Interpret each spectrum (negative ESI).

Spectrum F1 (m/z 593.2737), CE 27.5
78.9576 43
96.9682 9
152.9948 79
223.0008 10 C6H8O7P-
241.0116 23 C6H10O8P-
277.2174 49 C18H29O2-
315.0486 14 C9H16O10P-
593.2739 100 C27H46O12P- (precursor)
[M-H]- of LPI 18:3, C27H47O12P (rule-based lipid annotation).

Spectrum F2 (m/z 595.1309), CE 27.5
151.0026 12
178.9977 5
243.0295 10 C13H7O5-
255.0298 28
271.0250 60
300.0276 97 C15H8O7-•
301.0352 36 C15H9O7-
595.1309 100 C26H27O16- (precursor)
Ion C26H27O16-, likely [M-H]- of C26H28O16; structure open. Likely class: Flavonoids.
Structure candidates for C26H28O16 [M-H]-, most likely first: Quercetin 3-sambubioside, O=c1c(OC2OC(CO)C(O)C(O)C2OC2OCC(O)C(O)C2O)c(-c2ccc(O)c(O)c2)oc2cc(O)cc(O)c12 20%; O=c1c(OC2OC(CO)C(O)C(O)C2OC2OC(CO)C(O)C2O)c(-c2ccc(O)c(O)c2)oc2cc(O)cc(O)c12 10%; O=c1c(OC2OC(CO)C(O)C2OC2OC(CO)C(O)C(O)C2O)c(-c2ccc(O)c(O)c2)oc2cc(O)cc(O)c12 4%; none of these 66%

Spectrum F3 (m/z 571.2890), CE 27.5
78.9576 47
96.9681 11
152.9947 52
241.0116 30 C6H10O8P-
255.2328 71 C16H31O2-
315.0486 9 C9H16O10P-
391.2254 5 C19H36O6P-
571.2891 100 C25H48O12P- (precursor)
Lipid: LPI 16:0 (C25H49O12P, [M-H]-). Branching and the place of the chain on the backbone are not determined.

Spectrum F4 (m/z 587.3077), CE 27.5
59.0124 8
165.1275 11
247.2066 8 C17H27O-
253.0928 16 C9H17O8-
291.1967 100 C18H27O3-
Ion formula C29H47O12-; adduct and structure open. Likely class: Fatty Acyls.
Structure candidates for C27H44O10 [M+CH3COO]-, most likely first: CCC=CCC1C(=O)C=CC1CCCCCCCC(=O)OCC(O)COC1OC(CO)C(O)C(O)C1O 14%; none of these 86%

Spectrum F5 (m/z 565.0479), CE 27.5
78.9576 100
96.9590 7
96.9682 39
111.0186 10
158.9243 18
211.0005 6
241.0115 12
272.9579 6
323.0287 70 C9H12N2O9P-
384.9859 5 C9H11N2O11P2-
565.0482 28 C15H23N2O17P2- (precursor)
Uridine diphosphate glucose, C15H24N2O17P2, [M-H]-, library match (level 2). SMILES O=c1ccn(C2OC(COP(=O)(O)OP(=O)(O)OC3OC(CO)C(O)C(O)C3O)C(O)C2O)c(=O)[nH]1 A positional isomer or stereoisomer could give the same spectrum.

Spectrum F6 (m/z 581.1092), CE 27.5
65.0019 3
107.0125 4
117.0332 8
151.0025 7
361.0354 8
389.0264 3
404.0540 13 C22H12O8-•
416.0181 5
419.0777 8 C23H15O8-
431.0413 4
461.0872 6 C25H17O9-
466.0696 3
481.0945 4 C28H17O8-
487.0671 7 C26H15O10- (C6H6O lost)
534.0594 23
535.0662 5
549.0831 42 C31H17O10- (CH4O lost)
581.1094 100 C32H21O11- (precursor)
Ion C32H21O11-, likely [M-H]- of C32H22O11; structure open.
Structure candidates for C32H22O11 [M-H]-, most likely first: 5'-Methoxybilobetin, COc1cc(-c2cc(=O)c3c(O)cc(O)cc3o2)cc(-c2c(O)cc(O)c3c(=O)cc(-c4ccc(O)cc4)oc23)c1OC 44%; none of these 56%

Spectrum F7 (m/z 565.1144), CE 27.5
117.0333 12
145.0282 3
151.0025 5
345.0398 4
371.0572 4
374.0436 8
388.0589 13 C22H12O7-•
389.0669 9 C22H13O7-
400.0230 5
401.0297 3
403.0827 5 C23H15O7-
415.0461 14
445.0936 4 C25H17O8-
471.0735 5 C26H15O9- (C6H6O lost)
517.0557 8
518.0646 6
533.0881 63 C31H17O9- (CH4O lost)
565.1143 100 C32H21O10- (precursor)
Ginkgetin, COc1cc(O)c2c(=O)cc(-c3ccc(OC)c(-c4c(O)cc(O)c5c(=O)cc(-c6ccc(O)cc6)oc45)c3)oc2c1 or a close isomer (C32H22O10, [M-H]-). Likely class: Flavonoids.
Structure candidates for C32H22O10 [M-H]-, most likely first: Ginkgetin, COc1cc(O)c2c(=O)cc(-c3ccc(OC)c(-c4c(O)cc(O)c5c(=O)cc(-c6ccc(O)cc6)oc45)c3)oc2c1 18%; none of these 82%

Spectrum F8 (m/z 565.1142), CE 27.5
65.0019 9
83.0123 4
107.0125 10
117.0332 6
151.0025 18
317.0454 5
357.0407 5
374.0433 39
389.0670 32 C22H13O7-
401.0306 9
415.0463 5
501.0612 3
517.0562 8
518.0639 9
519.0729 3
533.0881 70 C31H17O9- (CH4O lost)
534.0928 3
565.1143 100 C32H21O10- (precursor)
Ginkgetin, COc1cc(O)c2c(=O)cc(-c3ccc(OC)c(-c4c(O)cc(O)c5c(=O)cc(-c6ccc(O)cc6)oc45)c3)oc2c1 or a close isomer (C32H22O10, [M-H]-). Likely class: Flavonoids.
Structure candidates for C32H22O10 [M-H]-, most likely first: Ginkgetin, COc1cc(O)c2c(=O)cc(-c3ccc(OC)c(-c4c(O)cc(O)c5c(=O)cc(-c6ccc(O)cc6)oc45)c3)oc2c1 18%; none of these 82%

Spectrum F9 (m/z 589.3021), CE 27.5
59.0124 34
61.9870 20
71.0124 5
101.0593 5
109.0281 5
133.0649 11
151.0756 8
205.1224 5
217.1228 14 C14H17O2-
233.1179 16 C14H17O3-
245.1190 5 C15H17O3-
247.1332 7
259.1341 4 C16H19O3-
511.2693 10 C30H39O7- (C2H6O3 lost)
529.2808 100 C30H41O8- (C2H4O2 lost)
Ion formula C32H45O10-; adduct and structure open.

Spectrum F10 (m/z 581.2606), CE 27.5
59.0124 61
71.0124 8
89.0230 11
101.0231 6
113.0231 7
119.0335 5
151.0027 5
269.1910 14 C19H25O-
271.2068 12 C19H27O-
297.1860 17 C20H25O2-
315.1968 35 C20H27O3-
333.2073 69 C20H29O4-
339.1954 4
357.2073 65 C22H29O4-
375.2176 100 C22H31O5-
401.1969 54 C23H29O6-
419.2076 52 C23H31O7-
443.2075 14 C25H31O7-
Ion C29H41O12-, likely [M-H]- of C29H42O12; structure open.

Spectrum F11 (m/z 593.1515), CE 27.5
211.0396 3
227.0346 27 C13H7O4-
229.0506 8 C13H9O4-
255.0297 43
256.0377 3
257.0457 6 C14H9O5-
284.0328 54 C15H8O6-•
284.0650 3
285.0406 74 C15H9O6-
593.1517 100 C27H29O15- (precursor)
Level 2: kaempferol-3-O-rutinoside | C27H30O15 | [M-H]- | CC1OC(OCC2OC(Oc3c(-c4ccc(O)cc4)oc4cc(O)cc(O)c4c3=O)C(O)C(O)C2O)C(O)C(O)C1O The isomer Kaempferol-3-O-glucoside-3''-rhamnoside (CC1OC(OC2C(O)C(CO)OC(Oc3c(-c4ccc(O)cc4)oc4cc(O)cc(O)c4c3=O)C2O)C(O)C(O)C1O) fits about as well. Class: Phenylpropanoids and polyketides > Flavonoids.

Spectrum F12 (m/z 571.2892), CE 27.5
59.0125 4
61.9869 14
78.9576 48
96.9682 12
107.0488 4
152.9947 51
241.0116 30 C6H10O8P-
255.2329 72 C16H31O2-
315.0491 9 C9H16O10P-
391.2272 4 C19H36O6P-
511.2710 4
571.2892 100 C25H48O12P- (precursor)
Level 3: LPI 16:0 | C25H49O12P | [M-H]-.

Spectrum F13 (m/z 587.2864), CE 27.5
59.0124 48
61.9869 6
97.0282 9
123.0802 13
137.0597 6
165.0909 10
219.1031 9 C13H15O3-
219.1385 11 C14H19O2-
221.1181 10 C13H17O3-
231.1023 30 C14H15O3-
233.1175 4
245.1176 5 C15H17O3-
249.1131 21 C14H17O4-
261.1136 6 C15H17O4-
263.1288 100 C15H19O4-
267.1240 7 C14H19O5-
Ion formula C32H43O10-; adduct and structure open.

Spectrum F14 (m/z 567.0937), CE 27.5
93.0331 3
117.0333 11
151.0026 2
159.0442 5
322.0479 3
334.0490 3
346.0486 14
361.0726 5 C21H13O6-
390.0385 52
391.0433 3
405.0620 49 C22H13O8-
414.0386 5
416.0185 3
429.0617 8 C24H13O8-
432.0489 5
447.0725 14 C24H15O9-
473.0522 4 C25H13O10- (C6H6O lost)
567.0938 100 C31H19O11- (precursor)
Ion C31H19O11-, likely [M-H]- of C31H20O11; structure open. Likely class: Flavonoids.

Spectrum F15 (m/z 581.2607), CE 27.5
59.0125 59
71.0124 10
84.9918 6
89.0230 10
101.0230 6
113.0231 6
119.0337 5
151.0029 5
269.1911 13 C19H25O-
271.2076 11 C19H27O-
297.1858 18 C20H25O2-
315.1969 32 C20H27O3-
333.2074 67 C20H29O4-
357.2074 61 C22H29O4-
375.2179 100 C22H31O5-
401.1973 55 C23H29O6-
419.2080 53 C23H31O7-
443.2083 12 C25H31O7-
Ion C29H41O12-, likely [M-H]- of C29H42O12; structure open.

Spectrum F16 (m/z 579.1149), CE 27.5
125.0232 14
167.0345 8 C8H7O4-
179.0342 8
213.0190 8
217.0502 8 C12H9O4-
229.0503 9 C13H9O4-
231.0295 19 C12H7O5-
232.0375 8
233.0452 11 C12H9O5-
245.0453 10 C13H9O5-
257.0456 50 C14H9O5-
261.0402 9 C13H9O6-
273.0408 22 C14H9O6-
275.0561 9 C14H11O6-
285.0408 18 C15H9O6-
303.0512 13 C15H11O7-
441.0829 100 C22H17O10-
579.1122 19 C29H23O13- (precursor)
Ion C29H23O13-, likely [M-H]- of C29H24O13; structure open.
Structure candidates for C29H24O13 [M-H]-, most likely first: O=C1C(O)=CC2(C3Oc4cc(O)cc(O)c4CC3O)Oc3c(O)c(O)cc(C4Oc5cc(O)cc(O)c5CC4O)c3C12 13%; O=c1cc(C2Oc3cc(O)cc(O)c3CC2O)cc2c(C3Oc4cc(O)cc(O)c4CC3O)c(O)c(O)c(O)c2c1O 3%; none of these 84%

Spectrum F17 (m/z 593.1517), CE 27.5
227.0346 44 C13H7O4-
229.0504 8 C13H9O4-
255.0298 77
256.0368 6
257.0449 5 C14H9O5-
284.0327 100 C15H8O6-•
285.0404 53 C15H9O6-
593.1517 96 C27H29O15- (precursor)
[M-H]-, C27H30O15, C1(O)C(OCC2OC(Oc3c(-c4ccc(O)cc4)oc4cc(O)cc(O)c4c3=O)C(O)C(O)C2O)OC(C)C(O)C1O, kaempferol-3-O-rutinoside [level 2] The spectrum does not separate it from Kaempferol-3-O-glucoside-3''-rhamnoside (CC1OC(OC2C(O)C(CO)OC(Oc3c(-c4ccc(O)cc4)oc4cc(O)cc(O)c4c3=O)C2O)C(O)C(O)C1O). Compound class: Flavonoids.

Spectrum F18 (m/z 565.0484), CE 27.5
72.9916 5
78.9576 100
96.9682 43
111.0187 9
158.9244 16
204.9985 7
211.0009 6 C5H8O7P-
241.0119 10 C6H10O8P-
272.9570 5 C5H7O9P2-
323.0285 69 C9H12N2O9P-
384.9856 5 C9H11N2O11P2-
565.0478 26 C15H23N2O17P2- (precursor)
[M-H]- of Uridine diphosphate glucose (C15H24N2O17P2); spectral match. O=c1ccn(C2OC(COP(=O)(O)OP(=O)(O)OC3OC(CO)C(O)C(O)C3O)C(O)C2O)c(=O)[nH]1 No standard was run, so an isomer is possible. (Pyrimidine nucleotides).

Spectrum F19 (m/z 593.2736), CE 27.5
78.9576 50
96.9682 12
145.0282 3 C2H10O5P-
152.9948 49
241.0118 28 C6H10O8P-
277.2173 51 C18H29O2-
315.0493 7 C9H16O10P-
413.2097 5 C21H34O6P-
575.2778 2
593.2737 100 C27H46O12P- (precursor)
Fragments are those of a lysophosphatidylinositol. Mass fits LPI 18:3, C27H47O12P, as [M-H]-. Double-bond position and branching are not determined.

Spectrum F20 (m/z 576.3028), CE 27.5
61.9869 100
No confident match or formula.

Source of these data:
Study organism: Ginkgo biloba
Instrument: Q Exactive
Project: Reference metabolome of Ginkgo biloba, several tissues, redundant spectra removed
